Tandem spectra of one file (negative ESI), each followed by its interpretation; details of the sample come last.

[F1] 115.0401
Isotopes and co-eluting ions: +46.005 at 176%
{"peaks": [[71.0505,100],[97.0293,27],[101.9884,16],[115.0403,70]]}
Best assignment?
Ion formula C5H7O3-; adduct and structure open. Confidence 1.00. Observed at 9.5 min. CE 40.
Peak formulas, by exact mass: 115.0403 = precursor | 97.0293 = C5H5O2- loss of H2O | 71.0505 = C4H7O- loss of CO2

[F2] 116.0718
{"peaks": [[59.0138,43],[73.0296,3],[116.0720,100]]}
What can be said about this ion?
Ion formula C5H10NO2-; adduct and structure open. Class: Carboxylic acids and derivatives. Confidence 1.00. Observed at 9.5 min. CE 40.
Peak formulas, by exact mass: 116.0720 = precursor | 73.0296 = C3H5O2- loss of C2H5N | 59.0138 = C2H3O2- loss of C3H7N

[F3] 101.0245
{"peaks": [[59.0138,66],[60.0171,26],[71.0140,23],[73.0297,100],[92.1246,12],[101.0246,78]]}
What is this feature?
Ion formula C4H5O3-; adduct and structure open. Confidence 1.00. Observed at 9.6 min. CE 40.
Peak formulas, by exact mass: 101.0246 = precursor | 73.0297 = C3H5O2- loss of CO | 71.0140 = C3H3O2- loss of CH2O | 59.0138 = C2H3O2- loss of C2H2O

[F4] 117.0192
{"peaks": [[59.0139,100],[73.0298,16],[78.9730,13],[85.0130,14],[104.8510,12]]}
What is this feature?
Ion formula C4H5O4-; adduct and structure open. Confidence 0.98. Observed at 9.6 min. CE 40.
Peak formulas, by exact mass: 73.0298 = C3H5O2- loss of CO2 | 59.0139 = C2H3O2- loss of C2H2O2

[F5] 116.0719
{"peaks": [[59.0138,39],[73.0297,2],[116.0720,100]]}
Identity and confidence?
Ion formula C5H10NO2-; adduct and structure open. Class: Carboxylic acids and derivatives. Confidence 1.00. Observed at 9.7 min. CE 40.
Peak formulas, by exact mass: 116.0720 = precursor | 73.0297 = C3H5O2- loss of C2H5N | 59.0138 = C2H3O2- loss of C3H7N

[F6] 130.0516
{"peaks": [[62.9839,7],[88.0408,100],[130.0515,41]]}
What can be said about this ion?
Ion formula C5H8NO3-; adduct and structure open. Confidence 0.99. Observed at 9.7 min. CE 40.
Peak formulas, by exact mass: 130.0515 = precursor | 88.0408 = C3H6NO2- loss of C2H2O

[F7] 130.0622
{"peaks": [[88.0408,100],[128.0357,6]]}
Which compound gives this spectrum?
Likely formula C4H9N3O2 ([M-H]-, ion C4H8N3O2-). Class: Carboxylic acids and derivatives. Confidence 0.96. Observed at 9.7 min. CE 40.
Ranked candidates for C4H9N3O2 [M-H]-: Creatine, CN(CC(=O)O)C(=N)N 0.22 | 2-carbamimidamidopropanoic acid, CC(NC(=N)N)C(=O)O 0.09 | something else 0.69
Peak formulas, by exact mass: 88.0408 = C3H6NO2- loss of CH2N2

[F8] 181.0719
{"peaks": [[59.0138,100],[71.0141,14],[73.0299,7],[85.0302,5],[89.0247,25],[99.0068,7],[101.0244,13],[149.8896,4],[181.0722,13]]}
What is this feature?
Formula C6H14O6, ion [M-H]-. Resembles Mannitol (OCC(O)C(O)C(O)C(O)CO) but not peak for peak; possibly an isomer. Belongs to Organooxygen compounds. Observed at 9.8 min. CE 40.
Peak formulas, by exact mass: 181.0722 = precursor | 101.0244 = C4H5O3- loss of C2H8O3 | 89.0247 = C3H5O3- loss of C3H8O3 | 85.0302 = C4H5O2- loss of C2H8O4 | 73.0299 = C3H5O2- loss of C3H8O4 | 71.0141 = C3H3O2- loss of C3H10O4 | 59.0138 = C2H3O2- loss of C4H10O4

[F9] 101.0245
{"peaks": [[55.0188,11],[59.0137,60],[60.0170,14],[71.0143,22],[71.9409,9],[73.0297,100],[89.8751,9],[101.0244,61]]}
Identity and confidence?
Ion formula C4H5O3-; adduct and structure open. Confidence 1.00. Observed at 9.8 min. CE 40.
Peak formulas, by exact mass: 101.0244 = precursor | 73.0297 = C3H5O2- loss of CO | 71.0143 = C3H3O2- loss of CH2O | 59.0137 = C2H3O2- loss of C2H2O | 55.0188 = C3H3O- loss of CH2O2

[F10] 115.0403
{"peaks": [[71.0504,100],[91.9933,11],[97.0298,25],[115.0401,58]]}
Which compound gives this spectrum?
Ion formula C5H7O3-; adduct and structure open. Confidence 1.00. Observed at 9.8 min. CE 40.
Peak formulas, by exact mass: 115.0401 = precursor | 97.0298 = C5H5O2- loss of H2O | 71.0504 = C4H7O- loss of CO2

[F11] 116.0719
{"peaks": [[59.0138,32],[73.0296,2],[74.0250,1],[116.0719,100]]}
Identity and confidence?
Ion formula C5H10NO2-; adduct and structure open. Class: Carboxylic acids and derivatives. Confidence 1.00. Observed at 9.9 min. CE 40.
Peak formulas, by exact mass: 116.0719 = precursor | 74.0250 = C2H4NO2- loss of C3H6 | 73.0296 = C3H5O2- loss of C2H5N | 59.0138 = C2H3O2- loss of C3H7N

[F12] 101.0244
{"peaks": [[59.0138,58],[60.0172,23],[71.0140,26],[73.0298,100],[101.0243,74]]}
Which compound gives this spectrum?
Ion formula C4H5O3-; adduct and structure open. Confidence 1.00. Observed at 10.0 min. CE 40.
Peak formulas, by exact mass: 101.0243 = precursor | 73.0298 = C3H5O2- loss of CO | 71.0140 = C3H3O2- loss of CH2O | 59.0138 = C2H3O2- loss of C2H2O

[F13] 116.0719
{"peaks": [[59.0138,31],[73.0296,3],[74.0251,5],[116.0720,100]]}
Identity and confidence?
Ion formula C5H10NO2-; adduct and structure open. Class: Carboxylic acids and derivatives. Confidence 1.00. Observed at 10.1 min. CE 40.
Peak formulas, by exact mass: 116.0720 = precursor | 74.0251 = C2H4NO2- loss of C3H6 | 73.0296 = C3H5O2- loss of C2H5N | 59.0138 = C2H3O2- loss of C3H7N

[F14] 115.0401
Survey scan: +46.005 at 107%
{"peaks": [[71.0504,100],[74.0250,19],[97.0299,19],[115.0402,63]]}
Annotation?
Ion formula C5H7O3-; adduct and structure open. Confidence 1.00. Observed at 10.1 min. CE 40.
Peak formulas, by exact mass: 115.0402 = precursor | 97.0299 = C5H5O2- loss of H2O | 71.0504 = C4H7O- loss of CO2

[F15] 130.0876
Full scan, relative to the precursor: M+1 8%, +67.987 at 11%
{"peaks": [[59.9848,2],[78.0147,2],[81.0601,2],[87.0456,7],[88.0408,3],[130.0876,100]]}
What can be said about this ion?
Ion formula C6H12NO2-; adduct and structure open. Confidence 0.98. Observed at 10.2 min. CE 40.
Peak formulas, by exact mass: 130.0876 = precursor | 88.0408 = C3H6NO2- loss of C3H6 | 87.0456 = C4H7O2- loss of C2H5N

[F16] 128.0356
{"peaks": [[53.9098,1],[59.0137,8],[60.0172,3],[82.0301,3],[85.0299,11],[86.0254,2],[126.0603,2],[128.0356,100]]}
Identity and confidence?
Ion formula C5H6NO3-; adduct and structure open. Confidence 1.00. Observed at 10.2 min. CE 40.
Peak formulas, by exact mass: 128.0356 = precursor | 86.0254 = C3H4NO2- loss of C2H2O | 85.0299 = C4H5O2- loss of HNCO | 82.0301 = C4H4NO- loss of CH2O2 | 59.0137 = C2H3O2- loss of C3H3NO

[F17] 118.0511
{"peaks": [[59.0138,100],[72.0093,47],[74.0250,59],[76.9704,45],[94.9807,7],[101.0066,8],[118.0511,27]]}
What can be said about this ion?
Likely formula C4H9NO3 ([M-H]-, ion C4H8NO3-). Confidence 0.99. Observed at 10.2 min. CE 40.
Ranked candidates for C4H9NO3 [M-H]-: .gamma.-Amino-.beta.-hydroxybutyric acid, NCC(O)CC(=O)O 0.38 | threonine, CC(O)C(N)C(=O)O 0.11 | N-ethoxy-N-hydroxyacetamide, CCON(O)C(C)=O 0.05 | N-hydroxy-N-(2-hydroxyethyl)acetamide, CC(=O)N(O)CCO 0.03 | something else 0.43
Peak formulas, by exact mass: 118.0511 = precursor | 74.0250 = C2H4NO2- loss of C2H4O | 72.0093 = C2H2NO2- loss of C2H6O | 59.0138 = C2H3O2- loss of C2H5NO

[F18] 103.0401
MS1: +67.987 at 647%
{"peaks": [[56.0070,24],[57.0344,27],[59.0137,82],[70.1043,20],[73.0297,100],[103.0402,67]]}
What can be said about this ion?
Ion formula C4H7O3-; adduct and structure open. Class: Organooxygen compounds. Confidence 1.00. Observed at 10.2 min. CE 40.
Peak formulas, by exact mass: 103.0402 = precursor | 73.0297 = C3H5O2- loss of CH2O | 59.0137 = C2H3O2- loss of C2H4O | 57.0344 = C3H5O- loss of CH2O2

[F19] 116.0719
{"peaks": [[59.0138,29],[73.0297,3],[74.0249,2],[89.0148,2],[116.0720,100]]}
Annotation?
Ion formula C5H10NO2-; adduct and structure open. Class: Carboxylic acids and derivatives. Confidence 1.00. Observed at 10.2 min. CE 40.
Peak formulas, by exact mass: 116.0720 = precursor | 74.0249 = C2H4NO2- loss of C3H6 | 73.0297 = C3H5O2- loss of C2H5N | 59.0138 = C2H3O2- loss of C3H7N

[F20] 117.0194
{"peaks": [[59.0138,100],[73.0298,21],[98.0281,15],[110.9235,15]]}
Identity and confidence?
Ion formula C4H5O4-; adduct and structure open. Confidence 1.00. Observed at 10.2 min. CE 40.
Peak formulas, by exact mass: 73.0298 = C3H5O2- loss of CO2 | 59.0138 = C2H3O2- loss of C2H2O2

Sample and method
Organism: Mus musculus
Mass spectrometer: Thermo Q Exactive Plus Orbitrap
Run details: genotype: wild type; material: bone marrow-derived macrophages; treatment: untreated; chromatography: HILIC; XBridge Amide (100 x 4.6mm, 3.5um)
Project: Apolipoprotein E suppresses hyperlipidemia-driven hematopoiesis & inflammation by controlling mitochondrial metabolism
